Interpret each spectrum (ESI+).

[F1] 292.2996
55.0538 (383, C4H7+), 57.0687 (66), 67.0553 (43), 68.0496 (269, C4H6N+), 69.0702 (80, C5H9+), 79.0536 (62, C6H7+), 82.0652 (999, C5H8N+), 83.0727 (459), 84.0805 (143, C5H10N+), 96.0808 (947, C6H10N+), 97.0862 (99), 110.0965 (390, C7H12N+)
Annotation: Ion C20H38N+, likely [M+H]+ of C20H37N; structure open. Confidence 0.95. RT = 694 s.
Ranked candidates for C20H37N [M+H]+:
  CCCCCCC=CCCCCCCCC1CCN=C1C (in silico) 10%
  none of these 90%

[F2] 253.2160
55.0534 (999, C4H7+), 56.9643 (237), 57.0698 (266, C4H9+), 67.0537 (267, C5H7+), 69.0703 (190, C5H9+), 77.0388 (400, C6H5+), 81.0696 (291, C6H9+), 83.0485 (214, C5H7O+), 91.0548 (238, C7H7+), 96.9251 (203), 128.0621 (180), 129.0684 (228), 155.0862 (302), 165.0704 (185)
Annotation: Ion formula C16H29O2+; adduct and structure open. Confidence 0.97. RT = 701 s.
Ranked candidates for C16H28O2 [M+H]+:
  9E,11-Tetradecadienyl acetate, CCC=CC=CCCCCCCCCOC(C)=O 21%
  10Z,12E-Tetradecadienyl acetate, CC=CC=CCCCCCCCCCOC(C)=O 4%
  none of these 75%

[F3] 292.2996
55.0539 (319, C4H7+), 57.0695 (85, C4H9+), 67.0415 (66), 67.0542 (149, C5H7+), 68.0490 (474, C4H6N+), 69.0691 (108, C5H9+), 81.0571 (74), 82.0654 (999, C5H8N+), 83.0726 (467), 84.0809 (131, C5H10N+), 96.0806 (843, C6H10N+), 97.0850 (68), 110.0968 (301, C7H12N+), 124.1110 (64, C8H14N+)
Annotation: Ion C20H38N+, likely [M+H]+ of C20H37N; structure open. Confidence 0.94. RT = 703 s.
Ranked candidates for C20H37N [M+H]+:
  CCCCCCC=CCCCCCCCC1CCN=C1C (in silico) 10%
  none of these 90%

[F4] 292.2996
55.0537 (420, C4H7+), 56.9639 (128), 57.0689 (126, C4H9+), 67.0543 (66, C5H7+), 68.0491 (335, C4H6N+), 69.0705 (107, C5H9+), 79.0536 (72, C6H7+), 82.0651 (999, C5H8N+), 83.0724 (362), 84.0809 (158, C5H10N+), 93.0580 (56), 96.0809 (772, C6H10N+), 97.0870 (82), 110.0966 (460, C7H12N+)
Annotation: Ion C20H38N+, likely [M+H]+ of C20H37N; structure open. Confidence 0.93. RT = 706 s.
Ranked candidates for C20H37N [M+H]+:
  CCCCCCC=CCCCCCCCC1CCN=C1C (in silico) 10%
  none of these 90%

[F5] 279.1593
57.0694 (43, C4H9+), 65.0386 (999, C5H5+), 66.0417 (70), 93.0336 (424, C6H5O+), 121.0293 (330), 149.0233 (296, C8H5O3+)
Annotation: Ion C16H23O4+, likely [M+H]+ of C16H22O4; structure open. Confidence 0.99. RT = 746 s.
Ranked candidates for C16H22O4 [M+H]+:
  Dibutyl phthalate, CCCCOC(=O)c1ccccc1C(=O)OCCCC 30%
  Diisobutyl phthalate, CC(C)COC(=O)c1ccccc1C(=O)OCC(C)C 10%
  Octyl hydrogen phthalate, CCCCCCCCOC(=O)c1ccccc1C(=O)O 8%
  Butyl isobutyl phthalate, CCCCOC(=O)c1ccccc1C(=O)OCC(C)C 3%
  none of these 49%

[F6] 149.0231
50.0142 (58), 51.0228 (190, C4H3+ (loss of C4H2O3)), 53.0014 (214, C3HO+ (loss of C5H4O2)), 62.0156 (50), 63.0222 (104, C5H3+ (loss of C3H2O3)), 65.0386 (999, C5H5+ (loss of C3O3)), 66.0422 (96), 74.0151 (62), 75.0227 (65), 102.1281 (93), 149.0223 (66, C8H5O3+ (precursor))
Annotation: Ion formula C8H5O3+; adduct and structure open. Confidence 1.00. RT = 749 s

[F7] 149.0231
50.0151 (47), 51.0230 (238, C4H3+ (loss of C4H2O3)), 53.0015 (142, C3HO+ (loss of C5H4O2)), 62.0149 (51), 63.0231 (94, C5H3+ (loss of C3H2O3)), 65.0385 (999, C5H5+ (loss of C3O3)), 66.0421 (50), 67.0284 (46), 74.0143 (82), 91.0274 (67)
Annotation: Ion formula C8H5O3+; adduct and structure open. Confidence 1.00. RT = 753 s

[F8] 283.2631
55.0176 (42, C3H3O+), 55.0540 (999, C4H7+), 56.0574 (51), 57.0695 (270, C4H9+), 67.0540 (123, C5H7+), 69.0698 (230, C5H9+), 77.0386 (47, C6H5+), 79.0539 (83, C6H7+), 81.0698 (66, C6H9+), 91.0542 (57, C7H7+), 93.0697 (51, C7H9+)
Annotation: Ion formula C18H35O2+; adduct and structure open. Likely class: Fatty Acyls. Confidence 1.00. RT = 762 s

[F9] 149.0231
51.0227 (477, C4H3+ (loss of C4H2O3)), 53.0013 (307, C3HO+ (loss of C5H4O2)), 54.0058 (123), 57.9336 (344), 62.9829 (83), 64.0305 (220, C5H4+•), 65.0381 (999, C5H5+ (loss of C3O3)), 66.0099 (91), 72.9372 (79), 75.0219 (77), 77.0391 (239, C6H5+ (loss of C2O3)), 81.0695 (122), 81.9369 (67), 94.0636 (106)
Annotation: Ion formula C8H5O3+; adduct and structure open. Confidence 0.94. RT = 769 s

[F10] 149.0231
51.0222 (380, C4H3+ (loss of C4H2O3)), 57.9340 (159), 63.0237 (113, C5H3+ (loss of C3H2O3)), 64.0299 (197, C5H4+•), 65.0386 (999, C5H5+ (loss of C3O3)), 67.9336 (168), 75.0240 (122), 77.0384 (252, C6H5+ (loss of C2O3)), 101.0541 (186), 102.0344 (116), 110.0206 (105), 117.0268 (107), 120.0234 (123), 121.0500 (362)
Annotation: Ion formula C8H5O3+; adduct and structure open. Confidence 0.99. RT = 771 s

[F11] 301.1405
55.0536 (262, C4H7+), 56.9643 (979), 69.0700 (550, C5H9+), 79.0536 (317, C6H7+), 81.0701 (257, C6H9+), 91.0540 (606, C7H7+), 102.1273 (416), 105.0690 (999, C8H9+), 111.0122 (320), 117.0012 (388), 117.0697 (459, C9H9+), 119.0865 (308), 133.1020 (266), 147.1148 (306)
Annotation: Ion formula C16H22NaO4+; adduct and structure open. Confidence 0.94. RT = 777 s

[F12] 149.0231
50.0140 (72), 51.0226 (149, C4H3+ (loss of C4H2O3)), 53.0009 (127), 55.0154 (72), 56.9633 (170), 58.9619 (75), 62.9802 (120), 65.0385 (999, C5H5+ (loss of C3O3)), 74.0133 (71), 77.0015 (131), 77.0377 (97, C6H5+ (loss of C2O3)), 102.0331 (227), 105.0433 (124), 138.0461 (83)
Annotation: Ion formula C8H5O3+; adduct and structure open. Confidence 0.97. RT = 784 s

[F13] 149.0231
51.0221 (305, C4H3+ (loss of C4H2O3)), 53.0014 (335, C3HO+ (loss of C5H4O2)), 57.9342 (194), 58.9326 (176), 65.0383 (999, C5H5+ (loss of C3O3)), 65.9417 (106), 74.0141 (185), 77.0384 (161, C6H5+ (loss of C2O3)), 84.9570 (104), 102.1274 (253), 121.0507 (466), 122.0966 (361), 124.0866 (131), 149.0225 (173, C8H5O3+ (precursor))
Annotation: Ion formula C8H5O3+; adduct and structure open. Confidence 0.92. RT = 786 s

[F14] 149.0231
50.0140 (126), 51.0224 (196, C4H3+ (loss of C4H2O3)), 52.0258 (122), 53.0012 (295, C3HO+ (loss of C5H4O2)), 53.0393 (132), 57.0708 (169), 57.9335 (169), 65.0385 (999, C5H5+ (loss of C3O3)), 67.0418 (223), 75.0238 (198), 78.0424 (127), 91.0521 (151), 102.1270 (173), 110.0703 (154)
Annotation: Ion formula C8H5O3+; adduct and structure open. Confidence 0.95. RT = 799 s

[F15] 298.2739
55.0539 (316, C4H7+), 57.0333 (128, C3H5O+), 57.0695 (132, C4H9+), 60.0438 (999, C2H6NO+), 67.0539 (216, C5H7+), 69.0699 (75, C5H9+), 79.0538 (72, C6H7+), 81.0698 (104, C6H9+), 95.0851 (47, C7H11+)
Annotation: Ion formula C18H36NO2+; adduct and structure open. Confidence 1.00. RT = 806 s

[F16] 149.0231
51.0223 (154, C4H3+ (loss of C4H2O3)), 57.9335 (240), 59.9297 (85), 62.0149 (86), 63.0222 (119, C5H3+ (loss of C3H2O3)), 63.9302 (87), 65.0384 (999, C5H5+ (loss of C3O3)), 67.0281 (112), 91.0534 (98), 102.0324 (174), 102.1270 (296), 121.0529 (108), 128.9918 (98), 143.0266 (129)
Annotation: Ion formula C8H5O3+; adduct and structure open. Confidence 0.98. RT = 811 s

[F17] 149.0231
50.0139 (252), 51.0223 (224, C4H3+ (loss of C4H2O3)), 53.0025 (300, C3HO+ (loss of C5H4O2)), 57.9343 (194), 59.9297 (154), 65.0389 (999, C5H5+ (loss of C3O3)), 66.0434 (232), 72.9349 (148), 77.0376 (238, C6H5+ (loss of C2O3)), 79.0533 (173), 86.0146 (111), 92.0476 (94), 93.0539 (131), 125.0407 (110)
Annotation: Ion formula C8H5O3+; adduct and structure open. Confidence 0.92. RT = 852 s

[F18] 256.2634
55.0175 (250, C3H3O+), 55.0537 (669, C4H7+), 57.0330 (86, C3H5O+), 57.0694 (999, C4H9+), 67.0535 (84, C5H7+), 69.0702 (172, C5H9+), 71.0488 (83, C4H7O+), 72.0435 (270, C3H6NO+), 74.0596 (160, C3H8NO+), 77.0383 (75), 79.0536 (126, C6H7+), 88.0752 (107, C4H10NO+), 91.0541 (74), 102.1270 (142, C6H16N+)
Annotation: Ion C16H34NO+, likely [M+H]+ of C16H33NO; structure open. Confidence 0.96. RT = 854 s.
Ranked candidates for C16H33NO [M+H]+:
  Palmitamide, CCCCCCCCCCCCCCCC(N)=O 8%
  none of these 92%

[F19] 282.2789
55.0173 (112, C3H3O+), 55.0538 (999, C4H7+), 56.0568 (47), 57.0695 (359, C4H9+), 67.0539 (176, C5H7+), 69.0699 (264, C5H9+), 77.0382 (54, C6H5+), 79.0538 (101, C6H7+), 81.0696 (65, C6H9+), 83.0857 (53, C6H11+), 91.0538 (95, C7H7+), 93.0704 (59, C7H9+), 121.0512 (47)
Annotation: Ion formula C18H36NO+; adduct and structure open. Likely class: Fatty Acyls. Confidence 1.00. RT = 879 s

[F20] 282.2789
55.0174 (86, C3H3O+), 55.0539 (999, C4H7+), 57.0696 (322, C4H9+), 67.0538 (128, C5H7+), 69.0700 (272, C5H9+), 77.0384 (56, C6H5+), 79.0538 (52, C6H7+), 81.0698 (105, C6H9+), 91.0535 (41, C7H7+)
Annotation: Ion formula C18H36NO+; adduct and structure open. Likely class: Fatty Acyls. Confidence 1.00. RT = 882 s

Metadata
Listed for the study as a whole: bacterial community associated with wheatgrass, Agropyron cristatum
Acquired on: Agilent iFunnel 6550 Q-ToF LC/MS System
Study design: Time-course study of the metabolic stability of control and wheatgrass-associated mixed microbial cultures.
Material: mixed microbial culture
Study: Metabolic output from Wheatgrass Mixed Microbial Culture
Tags: stability, MMC
